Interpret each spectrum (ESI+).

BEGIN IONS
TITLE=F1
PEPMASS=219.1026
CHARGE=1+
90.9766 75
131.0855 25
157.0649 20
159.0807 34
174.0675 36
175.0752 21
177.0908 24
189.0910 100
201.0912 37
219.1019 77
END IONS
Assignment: The ion is C13H15O3+. RT 3.5 min.
Annotated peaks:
  131.0855 C10H11+ (C3H4O3 lost)
  157.0649 C11H9O+ (C2H6O2 lost)
  159.0807 C11H11O+ (C2H4O2 lost)
  174.0675 C11H10O2+•
  175.0752 C11H11O2+ (C2H4O lost)
  177.0908 C11H13O2+ (C2H2O lost)
  189.0910 C12H13O2+ (CH2O lost)
  201.0912 C13H13O2+ (H2O lost)
  219.1019 C13H15O3+ (precursor)

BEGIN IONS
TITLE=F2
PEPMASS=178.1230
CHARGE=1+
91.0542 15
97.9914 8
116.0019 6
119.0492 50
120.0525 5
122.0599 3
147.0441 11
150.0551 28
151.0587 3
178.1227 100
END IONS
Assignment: The ion is C11H16NO+. RT 3.3 min.
Annotated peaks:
  91.0542 C7H7+ (C4H9NO lost)
  119.0492 C8H7O+ (C3H9N lost)
  122.0599 C7H8NO+ (C4H8 lost)
  178.1227 C11H16NO+ (precursor)

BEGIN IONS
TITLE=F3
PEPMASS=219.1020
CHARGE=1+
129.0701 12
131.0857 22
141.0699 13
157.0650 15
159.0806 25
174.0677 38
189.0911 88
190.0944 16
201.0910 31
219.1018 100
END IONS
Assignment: The ion is C13H15O3+. RT 4.0 min.
Annotated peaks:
  129.0701 C10H9+ (C3H6O3 lost)
  131.0857 C10H11+ (C3H4O3 lost)
  141.0699 C11H9+ (C2H6O3 lost)
  157.0650 C11H9O+ (C2H6O2 lost)
  159.0806 C11H11O+ (C2H4O2 lost)
  174.0677 C11H10O2+•
  189.0911 C12H13O2+ (CH2O lost)
  201.0910 C13H13O2+ (H2O lost)
  219.1018 C13H15O3+ (precursor)

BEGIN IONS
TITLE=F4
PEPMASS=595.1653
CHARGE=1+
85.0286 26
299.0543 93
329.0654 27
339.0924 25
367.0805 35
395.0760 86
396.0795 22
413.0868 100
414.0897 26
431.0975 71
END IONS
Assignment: The ion is C27H31O15+. RT 2.8 min.
Annotated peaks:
  85.0286 C4H5O2+
  299.0543 C16H11O6+
  329.0654 C17H13O7+
  339.0924 C12H19O11+
  367.0805 C20H15O7+
  413.0868 C21H17O9+
  431.0975 C21H19O10+

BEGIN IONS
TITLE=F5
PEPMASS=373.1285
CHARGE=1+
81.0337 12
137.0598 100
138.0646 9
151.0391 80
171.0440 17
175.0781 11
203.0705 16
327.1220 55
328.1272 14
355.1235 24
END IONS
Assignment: Likely formula C20H20O7 ([M+H]+, ion C20H21O7+). RT 3.0 min.
Annotated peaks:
  81.0337 C5H5O+
  137.0598 C8H9O2+
  151.0391 C8H7O3+
  171.0440 C11H7O2+
  203.0705 C12H11O3+
  327.1220 C19H19O5+ (CH2O2 lost)

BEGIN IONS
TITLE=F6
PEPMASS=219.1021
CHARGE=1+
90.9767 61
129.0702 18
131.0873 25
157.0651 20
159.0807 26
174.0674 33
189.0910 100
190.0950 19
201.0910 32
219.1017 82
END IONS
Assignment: The ion is C13H15O3+. RT 3.6 min.
Annotated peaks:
  129.0702 C10H9+ (C3H6O3 lost)
  157.0651 C11H9O+ (C2H6O2 lost)
  159.0807 C11H11O+ (C2H4O2 lost)
  174.0674 C11H10O2+•
  189.0910 C12H13O2+ (CH2O lost)
  201.0910 C13H13O2+ (H2O lost)
  219.1017 C13H15O3+ (precursor)

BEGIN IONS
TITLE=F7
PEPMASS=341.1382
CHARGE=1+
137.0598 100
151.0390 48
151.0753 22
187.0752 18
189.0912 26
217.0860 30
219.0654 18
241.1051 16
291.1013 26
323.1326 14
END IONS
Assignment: The ion is C20H21O5+. RT 3.7 min.
Annotated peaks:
  137.0598 C8H9O2+
  151.0390 C8H7O3+
  151.0753 C9H11O2+
  187.0752 C12H11O2+
  189.0912 C12H13O2+
  217.0860 C13H13O3+
  219.0654 C12H11O4+
  291.1013 C19H15O3+ (CH6O2 lost)

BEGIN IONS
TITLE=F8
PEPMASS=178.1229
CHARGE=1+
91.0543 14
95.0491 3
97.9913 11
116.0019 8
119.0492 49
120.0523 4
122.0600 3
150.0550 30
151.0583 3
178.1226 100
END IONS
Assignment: The ion is C11H16NO+. RT 4.0 min.
Annotated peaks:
  91.0543 C7H7+ (C4H9NO lost)
  95.0491 C6H7O+ (C5H9N lost)
  119.0492 C8H7O+ (C3H9N lost)
  122.0600 C7H8NO+ (C4H8 lost)
  178.1226 C11H16NO+ (precursor)

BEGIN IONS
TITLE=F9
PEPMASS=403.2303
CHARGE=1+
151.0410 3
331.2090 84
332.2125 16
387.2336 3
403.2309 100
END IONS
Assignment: Likely formula C18H36O8 ([M+Na]+, ion C18H36NaO8+). RT 3.2 min.
Annotated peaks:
  331.2090 C15H32NaO6+ (C3H4O2 lost)
  403.2309 C18H36NaO8+ (precursor)
Chance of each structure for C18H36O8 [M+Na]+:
  CCC(C)COCCOCCOCCOCCOCCOCCC(=O)O: 24%
  CC(O)COC(C)COC(C)COC(C)COC(C)COCCC(=O)O: 23%
  CCCCCOCCOCCOCCOCCOCCOCCC(=O)O: 4%
  not listed: 49%

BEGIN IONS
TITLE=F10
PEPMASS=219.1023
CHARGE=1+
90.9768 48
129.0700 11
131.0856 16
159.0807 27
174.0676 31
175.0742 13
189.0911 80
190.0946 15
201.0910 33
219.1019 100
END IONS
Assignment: The ion is C13H15O3+. RT 4.1 min.
Annotated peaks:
  129.0700 C10H9+ (C3H6O3 lost)
  131.0856 C10H11+ (C3H4O3 lost)
  159.0807 C11H11O+ (C2H4O2 lost)
  174.0676 C11H10O2+•
  189.0911 C12H13O2+ (CH2O lost)
  201.0910 C13H13O2+ (H2O lost)
  219.1019 C13H15O3+ (precursor)

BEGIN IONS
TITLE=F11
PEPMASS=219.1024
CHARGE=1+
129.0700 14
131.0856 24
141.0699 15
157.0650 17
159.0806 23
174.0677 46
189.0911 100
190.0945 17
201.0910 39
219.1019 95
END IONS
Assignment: The ion is C13H15O3+. RT 2.9 min.
Annotated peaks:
  129.0700 C10H9+ (C3H6O3 lost)
  131.0856 C10H11+ (C3H4O3 lost)
  141.0699 C11H9+ (C2H6O3 lost)
  157.0650 C11H9O+ (C2H6O2 lost)
  159.0806 C11H11O+ (C2H4O2 lost)
  174.0677 C11H10O2+•
  189.0911 C12H13O2+ (CH2O lost)
  201.0910 C13H13O2+ (H2O lost)
  219.1019 C13H15O3+ (precursor)

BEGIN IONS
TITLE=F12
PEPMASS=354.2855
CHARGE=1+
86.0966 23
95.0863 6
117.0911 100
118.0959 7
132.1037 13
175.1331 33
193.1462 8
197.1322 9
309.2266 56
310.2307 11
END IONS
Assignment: The ion is C17H40NO6+. RT 2.8 min.
Annotated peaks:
  95.0863 C7H11+
  117.0911 C6H13O2+
  175.1331 C9H19O3+
  309.2266 C15H33O6+ (C2H7N lost)

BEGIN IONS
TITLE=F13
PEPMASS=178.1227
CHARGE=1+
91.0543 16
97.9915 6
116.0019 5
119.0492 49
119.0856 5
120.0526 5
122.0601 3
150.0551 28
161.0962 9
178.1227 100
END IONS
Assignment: The ion is C11H16NO+. RT 2.9 min.
Annotated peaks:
  91.0543 C7H7+ (C4H9NO lost)
  119.0492 C8H7O+ (C3H9N lost)
  119.0856 C9H11+ (C2H5NO lost)
  122.0601 C7H8NO+ (C4H8 lost)
  161.0962 C11H13O+ (NH3 lost)
  178.1227 C11H16NO+ (precursor)

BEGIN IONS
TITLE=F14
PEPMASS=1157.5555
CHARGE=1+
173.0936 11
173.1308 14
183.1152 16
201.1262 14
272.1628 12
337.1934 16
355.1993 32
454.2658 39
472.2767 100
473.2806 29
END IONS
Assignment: Unassigned. RT 2.7 min.

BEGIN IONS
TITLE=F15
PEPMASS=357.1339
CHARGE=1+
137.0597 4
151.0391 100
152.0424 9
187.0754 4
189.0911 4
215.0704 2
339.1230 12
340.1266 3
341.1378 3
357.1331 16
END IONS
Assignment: The ion is C20H21O6+. RT 3.1 min.
Annotated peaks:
  137.0597 C8H9O2+
  151.0391 C8H7O3+
  187.0754 C12H11O2+
  339.1230 C20H19O5+ (H2O lost)
  357.1331 C20H21O6+ (precursor)

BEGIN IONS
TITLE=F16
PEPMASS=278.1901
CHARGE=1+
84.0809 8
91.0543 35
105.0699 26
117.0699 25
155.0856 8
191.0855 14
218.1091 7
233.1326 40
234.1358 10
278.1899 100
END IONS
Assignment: Putatively Amitriptyline (C20H23N, [M+H]+): C(CC=C1c2ccccc2CCc2ccccc21)N(C)C. Belongs to Benzenoids > Dibenzocycloheptenes. RT 3.8 min.
Annotated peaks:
  84.0809 C5H10N+
  91.0543 C7H7+ benzyl/tropylium
  105.0699 C8H9+
  117.0699 C9H9+
  155.0856 C12H11+
  191.0855 C15H11+ (C5H13N lost)
  218.1091 C17H14+•
  233.1326 C18H17+ (C2H7N lost)
  278.1899 C20H24N+ (precursor)

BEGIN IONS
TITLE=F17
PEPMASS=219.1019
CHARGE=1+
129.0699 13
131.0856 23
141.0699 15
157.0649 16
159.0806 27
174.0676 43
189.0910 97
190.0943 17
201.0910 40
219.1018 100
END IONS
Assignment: The ion is C13H15O3+. RT 4.2 min.
Annotated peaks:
  129.0699 C10H9+ (C3H6O3 lost)
  131.0856 C10H11+ (C3H4O3 lost)
  141.0699 C11H9+ (C2H6O3 lost)
  157.0649 C11H9O+ (C2H6O2 lost)
  159.0806 C11H11O+ (C2H4O2 lost)
  174.0676 C11H10O2+•
  189.0910 C12H13O2+ (CH2O lost)
  201.0910 C13H13O2+ (H2O lost)
  219.1018 C13H15O3+ (precursor)

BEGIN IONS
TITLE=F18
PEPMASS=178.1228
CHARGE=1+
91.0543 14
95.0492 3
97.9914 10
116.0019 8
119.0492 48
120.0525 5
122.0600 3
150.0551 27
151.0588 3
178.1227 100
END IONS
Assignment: The ion is C11H16NO+. RT 3.8 min.
Annotated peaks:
  91.0543 C7H7+ (C4H9NO lost)
  95.0492 C6H7O+ (C5H9N lost)
  119.0492 C8H7O+ (C3H9N lost)
  122.0600 C7H8NO+ (C4H8 lost)
  178.1227 C11H16NO+ (precursor)

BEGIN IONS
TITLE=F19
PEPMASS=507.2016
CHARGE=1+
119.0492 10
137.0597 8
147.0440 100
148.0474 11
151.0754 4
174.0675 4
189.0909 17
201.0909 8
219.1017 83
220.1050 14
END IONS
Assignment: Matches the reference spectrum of Lariciresinol p-coumarate. Formula C29H30O8, ion [M+H]+, structure COc1cc(CC2COC(c3ccc(O)c(OC)c3)C2COC(=O)C=Cc2ccc(O)cc2)ccc1O. No standard was run, so an isomer is possible. (Furanoid lignans). RT 4.3 min.
Annotated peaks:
  119.0492 C8H7O+ (piece *C=Cc1ccc(O)cc1)
  137.0597 C8H9O2+ (piece *Cc1ccc(O)c(OC)c1)
  147.0440 C9H7O2+ coumaroyl acylium
  151.0754 C9H11O2+
  189.0909 C12H13O2+
  201.0909 C13H13O2+
  219.1017 C13H15O3+

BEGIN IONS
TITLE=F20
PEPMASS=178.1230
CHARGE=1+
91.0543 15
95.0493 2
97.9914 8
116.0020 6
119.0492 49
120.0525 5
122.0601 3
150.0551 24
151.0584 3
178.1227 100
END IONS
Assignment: The ion is C11H16NO+. RT 3.3 min.
Annotated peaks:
  91.0543 C7H7+ (C4H9NO lost)
  95.0493 C6H7O+ (C5H9N lost)
  119.0492 C8H7O+ (C3H9N lost)
  122.0601 C7H8NO+ (C4H8 lost)
  178.1227 C11H16NO+ (precursor)

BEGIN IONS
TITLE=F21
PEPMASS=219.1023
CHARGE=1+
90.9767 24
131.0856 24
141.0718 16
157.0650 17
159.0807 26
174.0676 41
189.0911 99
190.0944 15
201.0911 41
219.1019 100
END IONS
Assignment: The ion is C13H15O3+. RT 3.7 min.
Annotated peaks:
  131.0856 C10H11+ (C3H4O3 lost)
  157.0650 C11H9O+ (C2H6O2 lost)
  159.0807 C11H11O+ (C2H4O2 lost)
  174.0676 C11H10O2+•
  189.0911 C12H13O2+ (CH2O lost)
  201.0911 C13H13O2+ (H2O lost)
  219.1019 C13H15O3+ (precursor)

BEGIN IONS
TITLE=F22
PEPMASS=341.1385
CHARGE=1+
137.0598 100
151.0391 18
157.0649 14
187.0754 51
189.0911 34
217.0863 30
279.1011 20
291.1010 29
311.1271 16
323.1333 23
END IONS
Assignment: The ion is C20H21O5+. RT 3.1 min.
Annotated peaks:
  137.0598 C8H9O2+
  151.0391 C8H7O3+
  157.0649 C11H9O+
  187.0754 C12H11O2+
  189.0911 C12H13O2+
  217.0863 C13H13O3+
  279.1011 C18H15O3+ (C2H6O2 lost)
  291.1010 C19H15O3+ (CH6O2 lost)
  311.1271 C19H19O4+ (CH2O lost)

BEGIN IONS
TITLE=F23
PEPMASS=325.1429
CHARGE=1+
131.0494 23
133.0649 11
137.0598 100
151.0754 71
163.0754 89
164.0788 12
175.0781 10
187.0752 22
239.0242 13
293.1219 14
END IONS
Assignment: The ion is C20H21O4+. RT 3.8 min.
Annotated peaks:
  131.0494 C9H7O+
  133.0649 C9H9O+
  137.0598 C8H9O2+
  151.0754 C9H11O2+
  163.0754 C10H11O2+
  187.0752 C12H11O2+

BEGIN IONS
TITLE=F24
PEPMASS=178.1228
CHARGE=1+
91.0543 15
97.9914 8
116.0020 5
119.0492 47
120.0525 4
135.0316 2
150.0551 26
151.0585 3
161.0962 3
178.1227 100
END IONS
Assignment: The ion is C11H16NO+. RT 3.0 min.
Annotated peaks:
  91.0543 C7H7+ (C4H9NO lost)
  119.0492 C8H7O+ (C3H9N lost)
  161.0962 C11H13O+ (NH3 lost)
  178.1227 C11H16NO+ (precursor)

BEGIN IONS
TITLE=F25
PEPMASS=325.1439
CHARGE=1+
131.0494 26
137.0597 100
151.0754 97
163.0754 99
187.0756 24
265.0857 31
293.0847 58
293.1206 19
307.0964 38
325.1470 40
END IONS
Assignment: The ion is C20H21O4+. RT 4.0 min.
Annotated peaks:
  131.0494 C9H7O+
  137.0597 C8H9O2+
  151.0754 C9H11O2+
  163.0754 C10H11O2+
  187.0756 C12H11O2+
  265.0857 C17H13O3+ (C3H8O lost)
  325.1470 C20H21O4+ (precursor)

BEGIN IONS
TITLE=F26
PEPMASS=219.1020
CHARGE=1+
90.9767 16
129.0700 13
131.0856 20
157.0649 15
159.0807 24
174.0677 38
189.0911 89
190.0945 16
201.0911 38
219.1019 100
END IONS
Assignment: The ion is C13H15O3+. RT 3.9 min.
Annotated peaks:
  129.0700 C10H9+ (C3H6O3 lost)
  131.0856 C10H11+ (C3H4O3 lost)
  157.0649 C11H9O+ (C2H6O2 lost)
  159.0807 C11H11O+ (C2H4O2 lost)
  174.0677 C11H10O2+•
  189.0911 C12H13O2+ (CH2O lost)
  201.0911 C13H13O2+ (H2O lost)
  219.1019 C13H15O3+ (precursor)

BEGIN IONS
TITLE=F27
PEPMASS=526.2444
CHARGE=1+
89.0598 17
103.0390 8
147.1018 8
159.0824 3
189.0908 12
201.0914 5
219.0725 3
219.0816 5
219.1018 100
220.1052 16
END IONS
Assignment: Likely formula C29H32O8 ([M+NH4]+, ion C29H36NO8+). RT 3.7 min.
Annotated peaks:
  103.0390 C4H7O3+
  147.1018 C7H15O3+
  189.0908 C12H13O2+
  201.0914 C13H13O2+
  219.0816 C16H11O+
  219.1018 C13H15O3+

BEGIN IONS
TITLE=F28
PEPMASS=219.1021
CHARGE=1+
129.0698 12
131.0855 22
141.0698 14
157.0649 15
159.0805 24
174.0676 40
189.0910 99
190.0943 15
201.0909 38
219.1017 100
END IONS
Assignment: The ion is C13H15O3+. Possibly formed in the source. RT 2.6 min.
Annotated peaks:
  129.0698 C10H9+ (C3H6O3 lost)
  131.0855 C10H11+ (C3H4O3 lost)
  141.0698 C11H9+ (C2H6O3 lost)
  157.0649 C11H9O+ (C2H6O2 lost)
  159.0805 C11H11O+ (C2H4O2 lost)
  174.0676 C11H10O2+•
  189.0910 C12H13O2+ (CH2O lost)
  201.0909 C13H13O2+ (H2O lost)
  219.1017 C13H15O3+ (precursor)

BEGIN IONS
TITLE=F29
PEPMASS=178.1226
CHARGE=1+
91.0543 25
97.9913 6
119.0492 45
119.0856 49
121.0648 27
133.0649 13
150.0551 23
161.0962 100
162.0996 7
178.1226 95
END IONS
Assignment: The ion is C11H16NO+. RT 2.8 min.
Annotated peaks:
  91.0543 C7H7+ (C4H9NO lost)
  119.0492 C8H7O+ (C3H9N lost)
  119.0856 C9H11+ (C2H5NO lost)
  121.0648 C8H9O+ (C3H7N lost)
  133.0649 C9H9O+ (C2H7N lost)
  161.0962 C11H13O+ (NH3 lost)
  178.1226 C11H16NO+ (precursor)

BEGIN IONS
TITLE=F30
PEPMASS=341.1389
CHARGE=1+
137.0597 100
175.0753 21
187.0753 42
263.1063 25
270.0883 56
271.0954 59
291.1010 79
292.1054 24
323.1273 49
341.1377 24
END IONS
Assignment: The ion is C20H21O5+. Class: Furanoid lignans. RT 3.5 min.
Annotated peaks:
  137.0597 C8H9O2+
  175.0753 C11H11O2+
  187.0753 C12H11O2+
  263.1063 C18H15O2+ (C2H6O3 lost)
  270.0883 C16H14O4+•
  271.0954 C16H15O4+ (C4H6O lost)
  291.1010 C19H15O3+ (CH6O2 lost)
  323.1273 C20H19O4+ (H2O lost)
  341.1377 C20H21O5+ (precursor)

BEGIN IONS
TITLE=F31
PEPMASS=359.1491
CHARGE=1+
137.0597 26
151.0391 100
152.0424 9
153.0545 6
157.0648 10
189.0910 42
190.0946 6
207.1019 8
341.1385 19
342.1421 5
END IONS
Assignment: Likely formula C20H22O6 ([M+H]+, ion C20H23O6+). RT 3.1 min.
Annotated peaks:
  137.0597 C8H9O2+
  151.0391 C8H7O3+
  153.0545 C8H9O3+
  157.0648 C11H9O+
  189.0910 C12H13O2+
  207.1019 C12H15O3+
  341.1385 C20H21O5+ (H2O lost)
Chance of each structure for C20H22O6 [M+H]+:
  COc1cc(C(=O)C2COC(c3ccc(O)c(OC)c3)C2C)ccc1O: 4%
  COc1cc(CC2COCC2C(=O)c2ccc(O)c(OC)c2)ccc1O: 4%
  pinoresinol, COc1cc(C2OCC3C(c4ccc(O)c(OC)c4)OCC23)ccc1O: 3%
  not listed: 89%

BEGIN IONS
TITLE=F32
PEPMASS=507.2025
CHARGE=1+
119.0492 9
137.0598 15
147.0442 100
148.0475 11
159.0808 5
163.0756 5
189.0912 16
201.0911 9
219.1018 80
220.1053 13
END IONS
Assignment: Neutral formula C29H30O8 ([M+H]+); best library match Lariciresinol p-coumarate, SMILES COc1cc(CC2COC(c3ccc(O)c(OC)c3)C2COC(=O)C=Cc2ccc(O)cc2)ccc1O. Regioisomers cannot be ruled out by MS2. RT 3.8 min.
Annotated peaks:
  119.0492 C8H7O+ (piece *C=Cc1ccc(O)cc1)
  137.0598 C8H9O2+ (piece *Cc1ccc(O)c(OC)c1)
  147.0442 C9H7O2+ coumaroyl acylium
  159.0808 C11H11O+
  163.0756 C10H11O2+
  189.0912 C12H13O2+
  201.0911 C13H13O2+
  219.1018 C13H15O3+

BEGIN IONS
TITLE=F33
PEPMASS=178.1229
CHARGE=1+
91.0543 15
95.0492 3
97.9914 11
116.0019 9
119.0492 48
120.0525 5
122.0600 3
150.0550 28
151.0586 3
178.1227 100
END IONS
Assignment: The ion is C11H16NO+. RT 3.9 min.
Annotated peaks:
  91.0543 C7H7+ (C4H9NO lost)
  95.0492 C6H7O+ (C5H9N lost)
  119.0492 C8H7O+ (C3H9N lost)
  122.0600 C7H8NO+ (C4H8 lost)
  178.1227 C11H16NO+ (precursor)

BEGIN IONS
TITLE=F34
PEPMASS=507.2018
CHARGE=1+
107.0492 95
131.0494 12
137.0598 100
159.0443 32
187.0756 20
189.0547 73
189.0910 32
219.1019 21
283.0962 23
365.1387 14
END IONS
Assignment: Likely formula C29H30O8 ([M+H]+, ion C29H31O8+). RT 3.3 min.
Annotated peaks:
  107.0492 C7H7O+
  131.0494 C9H7O+
  137.0598 C8H9O2+
  159.0443 C10H7O2+
  187.0756 C12H11O2+
  189.0547 C11H9O3+
  189.0910 C12H13O2+
  219.1019 C13H15O3+
  283.0962 C17H15O4+
  365.1387 C22H21O5+

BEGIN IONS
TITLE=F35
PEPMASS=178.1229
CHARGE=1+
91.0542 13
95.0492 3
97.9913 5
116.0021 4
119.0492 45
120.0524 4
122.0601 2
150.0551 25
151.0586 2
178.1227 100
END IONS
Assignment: The ion is C11H16NO+. RT 2.6 min.
Annotated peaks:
  91.0542 C7H7+ (C4H9NO lost)
  95.0492 C6H7O+ (C5H9N lost)
  119.0492 C8H7O+ (C3H9N lost)
  122.0601 C7H8NO+ (C4H8 lost)
  178.1227 C11H16NO+ (precursor)

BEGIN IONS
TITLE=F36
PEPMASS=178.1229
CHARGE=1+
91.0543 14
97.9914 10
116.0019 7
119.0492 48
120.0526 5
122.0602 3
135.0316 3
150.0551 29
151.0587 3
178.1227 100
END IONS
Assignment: The ion is C11H16NO+. RT 3.7 min.
Annotated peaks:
  91.0543 C7H7+ (C4H9NO lost)
  119.0492 C8H7O+ (C3H9N lost)
  122.0602 C7H8NO+ (C4H8 lost)
  178.1227 C11H16NO+ (precursor)

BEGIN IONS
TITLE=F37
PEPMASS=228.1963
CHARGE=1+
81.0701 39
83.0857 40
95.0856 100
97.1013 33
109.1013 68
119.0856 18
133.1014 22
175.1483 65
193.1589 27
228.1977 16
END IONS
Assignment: The ion is C13H26NO2+. Class: Fatty Acyls. RT 4.1 min.
Annotated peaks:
  81.0701 C6H9+
  83.0857 C6H11+
  95.0856 C7H11+
  97.1013 C7H13+
  109.1013 C8H13+
  119.0856 C9H11+
  133.1014 C10H13+ (C3H13NO2 lost)
  175.1483 C13H19+ (2 H2O + NH3 lost)
  193.1589 C13H21O+ (H2O + NH3 lost)
  228.1977 C13H26NO2+ (precursor)

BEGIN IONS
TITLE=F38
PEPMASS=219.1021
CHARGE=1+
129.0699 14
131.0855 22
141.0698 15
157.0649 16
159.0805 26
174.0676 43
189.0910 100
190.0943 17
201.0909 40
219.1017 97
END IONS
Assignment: The ion is C13H15O3+. RT 4.3 min.
Annotated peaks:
  129.0699 C10H9+ (C3H6O3 lost)
  131.0855 C10H11+ (C3H4O3 lost)
  141.0698 C11H9+ (C2H6O3 lost)
  157.0649 C11H9O+ (C2H6O2 lost)
  159.0805 C11H11O+ (C2H4O2 lost)
  174.0676 C11H10O2+•
  189.0910 C12H13O2+ (CH2O lost)
  201.0909 C13H13O2+ (H2O lost)
  219.1017 C13H15O3+ (precursor)

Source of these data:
Organism or sample type: Zea mays with Bacillus subtilis
MS platform: Q-Exactive
Preparation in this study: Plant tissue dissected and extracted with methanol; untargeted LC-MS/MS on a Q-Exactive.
Treatment: Bacillus subtilis inoculation
Extract: methanol
Material: corn plant tissue
Data set: Corn-Bacillus Interaction V
